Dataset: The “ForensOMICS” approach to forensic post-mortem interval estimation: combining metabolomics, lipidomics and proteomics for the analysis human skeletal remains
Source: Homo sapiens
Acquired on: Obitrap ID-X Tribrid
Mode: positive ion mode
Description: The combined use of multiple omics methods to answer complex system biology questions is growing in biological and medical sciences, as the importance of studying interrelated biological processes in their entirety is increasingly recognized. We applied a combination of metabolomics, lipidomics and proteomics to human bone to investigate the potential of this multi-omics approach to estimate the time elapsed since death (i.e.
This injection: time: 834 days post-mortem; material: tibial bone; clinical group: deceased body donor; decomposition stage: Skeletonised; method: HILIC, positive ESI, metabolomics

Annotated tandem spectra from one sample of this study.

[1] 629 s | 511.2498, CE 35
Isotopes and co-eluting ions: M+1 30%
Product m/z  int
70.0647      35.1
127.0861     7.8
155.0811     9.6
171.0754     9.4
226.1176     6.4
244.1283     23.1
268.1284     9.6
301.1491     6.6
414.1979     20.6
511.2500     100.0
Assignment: Likely formula C22H34N6O8 ([M+H]+, ion C22H35N6O8+). Likely class: Polypeptides.
Peaks:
- 70.0647 C4H8N+
- 127.0861 C6H11N2O+
- 155.0811 C7H11N2O2+
- 171.0754 C7H11N2O3+
- 226.1176 C10H16N3O3+
- 244.1283 C10H18N3O4+
- 268.1284 C12H18N3O4+
- 301.1491 C12H21N4O5+
- 511.2500 C22H35N6O8+ (precursor)
Structure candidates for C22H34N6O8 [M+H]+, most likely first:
- CC(NC(=O)C1CCCN1C(=O)CNC(=O)C1CC(O)CN1C(=O)C1CCCN1)C(=O)NCC(=O)O (in silico): 0.16
- not listed: 0.84

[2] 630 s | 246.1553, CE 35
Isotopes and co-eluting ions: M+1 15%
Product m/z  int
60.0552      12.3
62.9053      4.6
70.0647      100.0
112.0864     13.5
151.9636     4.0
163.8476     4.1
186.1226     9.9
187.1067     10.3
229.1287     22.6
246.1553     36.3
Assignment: Likely formula C9H19N5O3 ([M+H]+, ion C9H20N5O3+). Likely class: Carboxylic acids and derivatives.
Peaks:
- 70.0647 C4H8N+
- 112.0864 C5H10N3+
- 186.1226 C8H16N3O2+ (CH4N2O lost)
- 187.1067 C8H15N2O3+ (CH5N3 lost)
- 229.1287 C9H17N4O3+ (NH3 lost)
- 246.1553 C9H20N5O3+ (precursor)
Structure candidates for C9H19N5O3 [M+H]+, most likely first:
- Arginylalanine, CC(NC(=O)C(N)CCCNC(=N)N)C(=O)O: 0.10
- not listed: 0.90

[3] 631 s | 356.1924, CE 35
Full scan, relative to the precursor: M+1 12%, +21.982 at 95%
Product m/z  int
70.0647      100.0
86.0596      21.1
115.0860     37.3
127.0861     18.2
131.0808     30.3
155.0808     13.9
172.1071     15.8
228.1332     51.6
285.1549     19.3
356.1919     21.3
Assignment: Likely formula C15H25N5O5 ([M+H]+, ion C15H26N5O5+). Likely class: Polypeptides.
Peaks:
- 70.0647 C4H8N+
- 86.0596 C4H8NO+
- 115.0860 C5H11N2O+
- 127.0861 C6H11N2O+
- 131.0808 C5H11N2O2+
- 155.0808 C7H11N2O2+
- 172.1071 C7H14N3O2+
- 228.1332 C10H18N3O3+
- 285.1549 C12H21N4O4+ (C3H5NO lost)
- 356.1919 C15H26N5O5+ (precursor)

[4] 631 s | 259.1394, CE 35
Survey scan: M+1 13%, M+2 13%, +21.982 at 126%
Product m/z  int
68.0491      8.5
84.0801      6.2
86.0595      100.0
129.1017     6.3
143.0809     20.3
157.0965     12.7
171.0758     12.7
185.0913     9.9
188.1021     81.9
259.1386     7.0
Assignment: Likely formula C10H18N4O4 ([M+H]+, ion C10H19N4O4+). Likely class: Carboxylic acids and derivatives.
Peaks:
- 68.0491 C4H6N+
- 84.0801 C5H10N+
- 86.0595 C4H8NO+
- 129.1017 C6H13N2O+
- 143.0809 C6H11N2O2+
- 157.0965 C7H13N2O2+
- 171.0758 C7H11N2O3+ (C3H8N2O lost)
- 185.0913 C8H13N2O3+ (C2H6N2O lost)
- 188.1021 C7H14N3O3+ (C3H5NO lost)
- 259.1386 C10H19N4O4+ (precursor)
Structure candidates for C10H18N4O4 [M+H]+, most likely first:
- CC(N)C(=O)N1CC(O)CC1C(=O)NCC(N)=O (in silico): 0.23
- not listed: 0.77

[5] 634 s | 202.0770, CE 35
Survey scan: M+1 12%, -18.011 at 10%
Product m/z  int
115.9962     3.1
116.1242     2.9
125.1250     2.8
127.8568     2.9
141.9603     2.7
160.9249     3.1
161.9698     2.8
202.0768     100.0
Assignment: Not annotated.

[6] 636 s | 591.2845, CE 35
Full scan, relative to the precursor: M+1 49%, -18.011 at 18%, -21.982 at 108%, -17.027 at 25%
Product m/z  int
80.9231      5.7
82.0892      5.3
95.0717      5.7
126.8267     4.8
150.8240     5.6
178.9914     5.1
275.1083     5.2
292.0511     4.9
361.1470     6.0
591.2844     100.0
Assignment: No annotation.

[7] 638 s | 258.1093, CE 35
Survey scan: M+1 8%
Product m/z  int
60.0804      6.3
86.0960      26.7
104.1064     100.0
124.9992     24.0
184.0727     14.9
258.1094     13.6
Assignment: C8H21NO6P, seen as [M]+. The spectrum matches Glycero-3-phosphocholine, OC(CO)COP(=O)(O)OCC[N+](C)(C)C (MSI level 2).
Peaks:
- 60.0804 C3H10N+
- 86.0960 C5H12N+
- 104.1064 C5H14NO+
- 124.9992 C2H6O4P+
- 184.0727 C5H15NO4P+ (C3H6O2 lost)
- 258.1094 C8H21NO6P+ (precursor)

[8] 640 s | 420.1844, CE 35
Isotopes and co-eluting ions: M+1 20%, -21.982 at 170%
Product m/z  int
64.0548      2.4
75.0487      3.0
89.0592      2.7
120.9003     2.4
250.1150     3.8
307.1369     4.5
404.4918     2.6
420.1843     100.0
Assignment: Likely formula C17H27N5O6 ([M+Na]+, ion C17H27N5NaO6+). Likely class: Carboxylic acids and derivatives. Another ion of the same compound would help confirm this.
Peaks:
- 89.0592 C4H9O2+
- 250.1150 C10H17N3NaO3+
- 307.1369 C12H20N4NaO4+
- 420.1843 C17H27N5NaO6+ (precursor)

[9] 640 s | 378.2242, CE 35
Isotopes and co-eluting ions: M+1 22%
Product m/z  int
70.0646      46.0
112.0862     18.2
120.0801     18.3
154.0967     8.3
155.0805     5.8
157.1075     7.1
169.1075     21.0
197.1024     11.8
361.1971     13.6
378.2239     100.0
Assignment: Likely formula C17H27N7O3 ([M+H]+, ion C17H28N7O3+).
Peaks:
- 70.0646 C4H8N+
- 112.0862 C5H10N3+
- 120.0801 C8H10N+
- 154.0967 C7H12N3O+
- 155.0805 C7H11N2O2+
- 157.1075 C6H13N4O+
- 169.1075 C7H13N4O+
- 197.1024 C8H13N4O2+
- 361.1971 C17H25N6O3+ (NH3 lost)
- 378.2239 C17H28N7O3+ (precursor)
Structure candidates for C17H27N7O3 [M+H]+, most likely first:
- N=C(N)NCCCC(N)C(=O)NCC(=O)NC(Cc1ccccc1)C(N)=O (in silico): 0.14
- not listed: 0.86

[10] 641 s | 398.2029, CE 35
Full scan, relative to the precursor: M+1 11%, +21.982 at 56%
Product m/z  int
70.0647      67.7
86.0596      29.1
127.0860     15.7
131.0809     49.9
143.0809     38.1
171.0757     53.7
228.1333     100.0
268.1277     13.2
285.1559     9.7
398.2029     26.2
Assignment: Likely formula C17H27N5O6 ([M+H]+, ion C17H28N5O6+).
Peaks:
- 70.0647 C4H8N+
- 86.0596 C4H8NO+
- 127.0860 C6H11N2O+
- 131.0809 C5H11N2O2+
- 143.0809 C6H11N2O2+
- 171.0757 C7H11N2O3+
- 228.1333 C10H18N3O3+
- 268.1277 C12H18N3O4+
- 398.2029 C17H28N5O6+ (precursor)

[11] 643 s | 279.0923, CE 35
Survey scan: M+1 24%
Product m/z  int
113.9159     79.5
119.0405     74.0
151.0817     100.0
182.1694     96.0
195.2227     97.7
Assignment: Unknown.

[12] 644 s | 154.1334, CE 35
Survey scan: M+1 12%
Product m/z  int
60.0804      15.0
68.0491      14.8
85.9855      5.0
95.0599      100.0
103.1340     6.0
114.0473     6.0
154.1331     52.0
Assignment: Composition C8H16N3+; not identified further. Possibly formed in the source.
Peaks:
- 60.0804 C3H10N+ (C5H6N2 lost)
- 68.0491 C4H6N+ (C4H10N2 lost)
- 95.0599 C5H7N2+ (C3H9N lost)
- 154.1331 C8H16N3+ (precursor)

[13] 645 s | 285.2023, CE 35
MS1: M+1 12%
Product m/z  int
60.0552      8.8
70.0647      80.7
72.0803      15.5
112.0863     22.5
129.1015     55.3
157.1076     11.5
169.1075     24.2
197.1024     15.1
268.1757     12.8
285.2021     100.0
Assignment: Likely formula C12H24N6O2 ([M+H]+, ion C12H25N6O2+).
Peaks:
- 70.0647 C4H8N+
- 72.0803 C4H10N+
- 112.0863 C5H10N3+
- 129.1015 C6H13N2O+
- 157.1076 C6H13N4O+
- 169.1075 C7H13N4O+
- 197.1024 C8H13N4O2+ (C4H12N2 lost)
- 268.1757 C12H22N5O2+ (NH3 lost)
- 285.2021 C12H25N6O2+ (precursor)
Structure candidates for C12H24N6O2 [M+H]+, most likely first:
- NC(N)=NCCCC(N)C(=O)NCC(=O)N1CCCC1 (in silico): 0.22
- not listed: 0.78

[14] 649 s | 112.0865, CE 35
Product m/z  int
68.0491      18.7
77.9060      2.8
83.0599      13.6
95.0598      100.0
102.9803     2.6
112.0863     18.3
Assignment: Composition C5H10N3+; not identified further. Likely class: Organonitrogen compounds.
Peaks:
- 68.0491 C4H6N+ (CH4N2 lost)
- 83.0599 C4H7N2+ (CH3N lost)
- 95.0598 C5H7N2+ (NH3 lost)
- 112.0863 C5H10N3+ (precursor)

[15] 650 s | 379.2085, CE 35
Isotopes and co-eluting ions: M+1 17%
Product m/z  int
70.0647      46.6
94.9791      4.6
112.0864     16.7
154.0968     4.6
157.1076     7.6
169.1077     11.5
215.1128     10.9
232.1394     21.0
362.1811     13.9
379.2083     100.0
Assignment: Likely formula C17H26N6O4 ([M+H]+, ion C17H27N6O4+). Likely class: Polypeptides.
Peaks:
- 70.0647 C4H8N+
- 112.0864 C5H10N3+
- 154.0968 C7H12N3O+
- 157.1076 C6H13N4O+
- 169.1077 C7H13N4O+
- 215.1128 C8H15N4O3+
- 232.1394 C8H18N5O3+
- 362.1811 C17H24N5O4+ (NH3 lost)
- 379.2083 C17H27N6O4+ (precursor)
Structure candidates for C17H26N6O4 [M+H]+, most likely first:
- Arg-Gly-Phe, NC(N)=NCCCC(N)C(=O)NCC(=O)NC(Cc1ccccc1)C(=O)O: 0.44
- not listed: 0.56

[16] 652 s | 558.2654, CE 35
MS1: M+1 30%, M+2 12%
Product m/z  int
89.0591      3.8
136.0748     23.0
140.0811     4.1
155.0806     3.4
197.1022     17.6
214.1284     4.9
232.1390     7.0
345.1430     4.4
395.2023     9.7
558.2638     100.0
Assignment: Likely formula C26H35N7O7 ([M+H]+, ion C26H36N7O7+). Likely class: Polypeptides.
Peaks:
- 136.0748 C8H10NO+
- 140.0811 C6H10N3O+
- 155.0806 C7H11N2O2+
- 197.1022 C8H13N4O2+
- 214.1284 C8H16N5O2+
- 232.1390 C8H18N5O3+
- 345.1430 C18H21N2O5+
- 395.2023 C17H27N6O5+
- 558.2638 C26H36N7O7+ (precursor)
Structure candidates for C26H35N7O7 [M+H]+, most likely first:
- N=C(N)NCCCC(NC(=O)CN)C(=O)NC(Cc1ccc(O)cc1)C(=O)NC(Cc1ccc(O)cc1)C(=O)O (in silico): 0.13
- not listed: 0.87

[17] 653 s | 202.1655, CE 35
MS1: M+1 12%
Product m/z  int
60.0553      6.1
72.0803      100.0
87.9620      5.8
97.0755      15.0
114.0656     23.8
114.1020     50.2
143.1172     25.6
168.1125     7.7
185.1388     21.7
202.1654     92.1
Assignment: Likely formula C8H19N5O ([M+H]+, ion C8H20N5O+). Likely class: Carboxylic acids and derivatives.
Peaks:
- 72.0803 C4H10N+
- 97.0755 C5H9N2+
- 114.0656 C4H8N3O+ (C4H12N2 lost)
- 114.1020 C5H12N3+ (C3H8N2O lost)
- 143.1172 C7H15N2O+ (CH5N3 lost)
- 185.1388 C8H17N4O+ (NH3 lost)
- 202.1654 C8H20N5O+ (precursor)
Structure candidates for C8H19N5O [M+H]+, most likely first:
- N=C(N)NCCCCNC(=O)CCN (in silico): 0.06
- 2-amino-N-[4-(diaminomethylideneamino)butyl]propanamide, CC(N)C(=O)NCCCCN=C(N)N (in silico): 0.04
- CNCC(=O)NCCCCNC(=N)N (in silico): 0.04
- not listed: 0.86

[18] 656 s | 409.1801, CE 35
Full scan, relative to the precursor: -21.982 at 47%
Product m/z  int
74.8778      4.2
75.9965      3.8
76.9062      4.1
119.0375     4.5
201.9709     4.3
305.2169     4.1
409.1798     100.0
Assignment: No confident match or formula.

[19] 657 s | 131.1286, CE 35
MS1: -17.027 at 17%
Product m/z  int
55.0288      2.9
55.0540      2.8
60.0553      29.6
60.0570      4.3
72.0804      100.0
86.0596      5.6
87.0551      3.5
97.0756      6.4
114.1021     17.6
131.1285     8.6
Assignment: [M+H]+ of C5H14N4: Agmatine, N=C(N)NCCCCN. Likely class: Organonitrogen compounds.
Peaks:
- 72.0804 C4H10N+ (*CCCCN)
- 114.1021 C5H12N3+ (NH3 lost)
- 131.1285 C5H15N4+ (precursor)
Structure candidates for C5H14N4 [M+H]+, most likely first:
- Agmatine, N=C(N)NCCCCN: 0.94
- not listed: 0.06

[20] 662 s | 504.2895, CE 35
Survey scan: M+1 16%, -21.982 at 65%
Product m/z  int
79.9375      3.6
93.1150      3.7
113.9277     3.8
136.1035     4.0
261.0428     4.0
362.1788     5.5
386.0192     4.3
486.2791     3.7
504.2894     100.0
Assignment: Unassigned.

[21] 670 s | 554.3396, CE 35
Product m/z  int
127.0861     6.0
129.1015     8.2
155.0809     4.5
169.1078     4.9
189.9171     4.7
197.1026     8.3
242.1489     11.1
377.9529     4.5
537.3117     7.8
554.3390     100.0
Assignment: Level 4: C24H44N9O6+.
Peaks:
- 127.0861 C6H11N2O+
- 129.1015 C6H13N2O+
- 155.0809 C7H11N2O2+
- 169.1078 C7H13N4O+
- 197.1026 C8H13N4O2+
- 242.1489 C11H20N3O3+
- 537.3117 C24H41N8O6+ (NH3 lost)
- 554.3390 C24H44N9O6+ (precursor)

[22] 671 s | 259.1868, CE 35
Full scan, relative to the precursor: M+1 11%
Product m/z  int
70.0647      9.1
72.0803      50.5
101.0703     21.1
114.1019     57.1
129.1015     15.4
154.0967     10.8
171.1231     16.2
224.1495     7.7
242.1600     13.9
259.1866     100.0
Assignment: Likely formula C10H22N6O2 ([M+H]+, ion C10H23N6O2+). Likely class: Carboxylic acids and derivatives.
Peaks:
- 70.0647 C4H8N+
- 72.0803 C4H10N+
- 101.0703 C4H9N2O+
- 114.1019 C5H12N3+
- 129.1015 C6H13N2O+
- 154.0967 C7H12N3O+
- 171.1231 C7H15N4O+ (C3H8N2O lost)
- 224.1495 C10H18N5O+ (H2O + NH3 lost)
- 242.1600 C10H20N5O2+ (NH3 lost)
- 259.1866 C10H23N6O2+ (precursor)
Structure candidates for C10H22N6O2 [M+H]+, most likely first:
- CC(N)C(=O)NCC(=O)NCCCCN=C(N)N (in silico): 0.19
- not listed: 0.81

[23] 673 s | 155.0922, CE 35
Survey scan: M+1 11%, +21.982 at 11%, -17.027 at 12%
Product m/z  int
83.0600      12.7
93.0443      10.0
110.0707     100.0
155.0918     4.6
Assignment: Likely formula C6H10N4O ([M+H]+, ion C6H11N4O+).
Peaks:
- 83.0600 C4H7N2+ (C2H4N2O lost)
- 93.0443 C5H5N2+ (CH6N2O lost)
- 110.0707 C5H8N3+ (CH3NO lost)
- 155.0918 C6H11N4O+ (precursor)
Structure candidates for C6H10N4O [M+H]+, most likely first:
- 2-amino-3-(1H-imidazol-5-yl)propanimidic acid, N=C(O)C(N)Cc1cnc[nH]1: 0.45
- not listed: 0.55

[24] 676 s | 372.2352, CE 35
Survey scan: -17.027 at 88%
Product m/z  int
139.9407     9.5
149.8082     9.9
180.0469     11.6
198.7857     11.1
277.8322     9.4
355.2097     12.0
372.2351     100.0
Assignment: Not annotated.

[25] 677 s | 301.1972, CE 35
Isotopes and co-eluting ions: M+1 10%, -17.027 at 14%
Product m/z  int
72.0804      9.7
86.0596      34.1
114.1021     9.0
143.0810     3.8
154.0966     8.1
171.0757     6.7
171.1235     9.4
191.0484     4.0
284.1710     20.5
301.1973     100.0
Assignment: Likely formula C12H24N6O3 ([M+H]+, ion C12H25N6O3+). Likely class: Carboxylic acids and derivatives.
Peaks:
- 72.0804 C4H10N+
- 86.0596 C4H8NO+
- 114.1021 C5H12N3+
- 143.0810 C6H11N2O2+
- 154.0966 C7H12N3O+
- 171.0757 C7H11N2O3+
- 171.1235 C7H15N4O+
- 284.1710 C12H22N5O3+ (NH3 lost)
- 301.1973 C12H25N6O3+ (precursor)
Structure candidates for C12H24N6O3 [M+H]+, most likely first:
- N=C(N)NCCCCNC(=O)CNC(=O)C1CC(O)CN1 (in silico): 0.19
- not listed: 0.81

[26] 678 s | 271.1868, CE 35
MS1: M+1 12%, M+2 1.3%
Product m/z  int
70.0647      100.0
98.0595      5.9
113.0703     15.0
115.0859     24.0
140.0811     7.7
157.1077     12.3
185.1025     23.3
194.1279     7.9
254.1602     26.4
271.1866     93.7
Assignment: Likely formula C11H22N6O2 ([M+H]+, ion C11H23N6O2+). Likely class: Carboxylic acids and derivatives.
Peaks:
- 70.0647 C4H8N+
- 98.0595 C5H8NO+
- 113.0703 C5H9N2O+
- 115.0859 C5H11N2O+
- 140.0811 C6H10N3O+
- 157.1077 C6H13N4O+
- 185.1025 C7H13N4O2+ (C4H10N2 lost)
- 194.1279 C10H16N3O+ (CH7N3O lost)
- 254.1602 C11H20N5O2+ (NH3 lost)
- 271.1866 C11H23N6O2+ (precursor)
Structure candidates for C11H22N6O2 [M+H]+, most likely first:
- NC(N)=NCCCC(N)C(=O)NC(=O)C1CCCN1 (in silico): 0.06
- N=C(N)NCCCC(NC(=O)C1CCCN1)C(N)=O (in silico): 0.05
- not listed: 0.89

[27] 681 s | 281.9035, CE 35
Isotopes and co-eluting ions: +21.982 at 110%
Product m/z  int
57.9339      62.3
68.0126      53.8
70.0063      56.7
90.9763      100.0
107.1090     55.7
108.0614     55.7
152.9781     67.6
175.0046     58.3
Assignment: No confident match or formula.

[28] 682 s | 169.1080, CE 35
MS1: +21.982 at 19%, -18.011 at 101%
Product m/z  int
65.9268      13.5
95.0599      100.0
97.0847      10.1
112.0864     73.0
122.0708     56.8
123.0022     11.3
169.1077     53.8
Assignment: Composition C7H13N4O+; not identified further. Likely class: Carboxylic acids and derivatives. Possibly formed in the source.
Peaks:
- 95.0599 C5H7N2+ (C2H6N2O lost)
- 112.0864 C5H10N3+ (C2H3NO lost)
- 122.0708 C6H8N3+ (CH5NO lost)
- 169.1077 C7H13N4O+ (precursor)

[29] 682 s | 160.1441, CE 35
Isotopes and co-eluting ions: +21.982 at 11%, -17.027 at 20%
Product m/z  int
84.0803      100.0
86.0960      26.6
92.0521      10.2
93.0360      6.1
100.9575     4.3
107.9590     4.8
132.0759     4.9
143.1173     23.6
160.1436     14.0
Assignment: Composition C7H18N3O+; not identified further.
Peaks:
- 84.0803 C5H10N+ (C2H8N2O lost)
- 86.0960 C5H12N+ (C2H6N2O lost)
- 143.1173 C7H15N2O+ (NH3 lost)
- 160.1436 C7H18N3O+ (precursor)

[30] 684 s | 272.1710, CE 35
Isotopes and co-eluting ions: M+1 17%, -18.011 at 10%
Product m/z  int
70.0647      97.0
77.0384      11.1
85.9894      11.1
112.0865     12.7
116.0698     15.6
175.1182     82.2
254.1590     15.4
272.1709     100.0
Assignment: Likely formula C11H21N5O3 ([M+H]+, ion C11H22N5O3+). Likely class: Carboxylic acids and derivatives.
Peaks:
- 70.0647 C4H8N+
- 77.0384 C6H5+
- 112.0865 C5H10N3+
- 116.0698 C5H10NO2+
- 175.1182 C6H15N4O2+ (C5H7NO lost)
- 254.1590 C11H20N5O2+ (H2O lost)
- 272.1709 C11H22N5O3+ (precursor)
Structure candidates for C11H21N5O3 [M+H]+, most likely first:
- NC(N)=NCCCC(N)C(=O)N1CCCC1C(=O)O: 0.40
- Prolylarginine, N=C(N)NCCCC(NC(=O)C1CCCN1)C(=O)O: 0.07
- not listed: 0.53

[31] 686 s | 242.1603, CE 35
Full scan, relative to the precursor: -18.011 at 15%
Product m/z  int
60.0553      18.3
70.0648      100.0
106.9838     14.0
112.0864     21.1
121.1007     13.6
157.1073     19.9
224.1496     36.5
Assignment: Tentative composition C10H20N5O2+.
Peaks:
- 70.0648 C4H8N+
- 112.0864 C5H10N3+
- 157.1073 C6H13N4O+ (C4H7NO lost)
- 224.1496 C10H18N5O+ (H2O lost)
Structure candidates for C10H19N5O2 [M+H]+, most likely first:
- NC(N)=NCCCC(N)C(=O)N1CCCC1=O (in silico): 0.10
- C=C(C)C(=O)NC(=O)C(N)CCCN=C(N)N: 0.07
- not listed: 0.83

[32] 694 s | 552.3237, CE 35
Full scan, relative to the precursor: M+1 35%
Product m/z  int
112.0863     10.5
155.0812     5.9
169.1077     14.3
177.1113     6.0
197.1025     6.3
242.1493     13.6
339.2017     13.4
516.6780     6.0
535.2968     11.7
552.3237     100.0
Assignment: Formula only (level 4): ion C24H42N9O6+; adduct uncertain.
Peaks:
- 112.0863 C5H10N3+
- 155.0812 C7H11N2O2+
- 169.1077 C7H13N4O+
- 197.1025 C8H13N4O2+
- 242.1493 C11H20N3O3+
- 339.2017 C16H27N4O4+
- 535.2968 C24H39N8O6+ (NH3 lost)
- 552.3237 C24H42N9O6+ (precursor)

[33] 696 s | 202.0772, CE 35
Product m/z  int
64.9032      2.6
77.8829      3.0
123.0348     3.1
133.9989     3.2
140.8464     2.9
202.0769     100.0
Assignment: Not annotated.

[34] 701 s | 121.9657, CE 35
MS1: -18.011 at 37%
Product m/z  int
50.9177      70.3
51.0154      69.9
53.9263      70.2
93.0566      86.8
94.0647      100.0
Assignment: Unknown.

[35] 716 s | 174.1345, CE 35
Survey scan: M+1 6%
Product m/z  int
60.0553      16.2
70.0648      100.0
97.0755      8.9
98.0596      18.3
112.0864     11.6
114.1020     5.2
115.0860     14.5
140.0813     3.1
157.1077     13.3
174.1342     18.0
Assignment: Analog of Arginine (N=C(N)NCCCC(N)C(=O)O); mass difference -0.9840, +HN -O. (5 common, 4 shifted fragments) Likely C6H15N5O, observed as [M+H]+. Reads as O replaced by NH (such as acid to amide). The scaffold is a hypothesis.
Peaks:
- 70.0648 C4H8N+
- 97.0755 C5H9N2+ (CH7N3O lost)
- 112.0864 C5H10N3+ (CH6N2O lost)
- 114.1020 C5H12N3+ (CH4N2O lost)
- 115.0860 C5H11N2O+ (CH5N3 lost)
- 157.1077 C6H13N4O+ (NH3 lost)
- 174.1342 C6H16N5O+ (precursor)

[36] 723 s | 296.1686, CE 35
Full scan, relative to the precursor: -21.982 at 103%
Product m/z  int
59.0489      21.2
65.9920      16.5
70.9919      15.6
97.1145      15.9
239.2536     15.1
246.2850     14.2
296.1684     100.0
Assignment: Unassigned.

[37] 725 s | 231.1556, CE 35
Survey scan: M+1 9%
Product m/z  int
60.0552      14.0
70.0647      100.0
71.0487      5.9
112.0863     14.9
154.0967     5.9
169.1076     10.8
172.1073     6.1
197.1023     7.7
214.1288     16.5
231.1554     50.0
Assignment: Likely formula C8H18N6O2 ([M+H]+, ion C8H19N6O2+).
Peaks:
- 70.0647 C4H8N+
- 71.0487 C4H7O+
- 112.0863 C5H10N3+
- 154.0967 C7H12N3O+ (CH7N3O lost)
- 169.1076 C7H13N4O+ (CH6N2O lost)
- 172.1073 C7H14N3O2+ (CH5N3 lost)
- 214.1288 C8H16N5O2+ (NH3 lost)
- 231.1554 C8H19N6O2+ (precursor)
Structure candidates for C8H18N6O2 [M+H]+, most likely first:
- NC(=O)CNC(=O)C(N)CCCN=C(N)N: 0.17
- not listed: 0.83

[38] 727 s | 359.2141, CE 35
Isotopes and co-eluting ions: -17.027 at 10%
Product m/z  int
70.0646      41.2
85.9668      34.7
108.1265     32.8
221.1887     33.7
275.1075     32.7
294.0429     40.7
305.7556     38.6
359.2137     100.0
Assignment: No confident match or formula.

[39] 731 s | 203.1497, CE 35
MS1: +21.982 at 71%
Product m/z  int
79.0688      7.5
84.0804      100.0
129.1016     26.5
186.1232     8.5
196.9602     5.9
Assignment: Composition C8H19N4O2+; not identified further. Likely class: Carboxylic acids and derivatives.
Peaks:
- 84.0804 C5H10N+
- 129.1016 C6H13N2O+ (C2H6N2O lost)
- 186.1232 C8H16N3O2+ (NH3 lost)
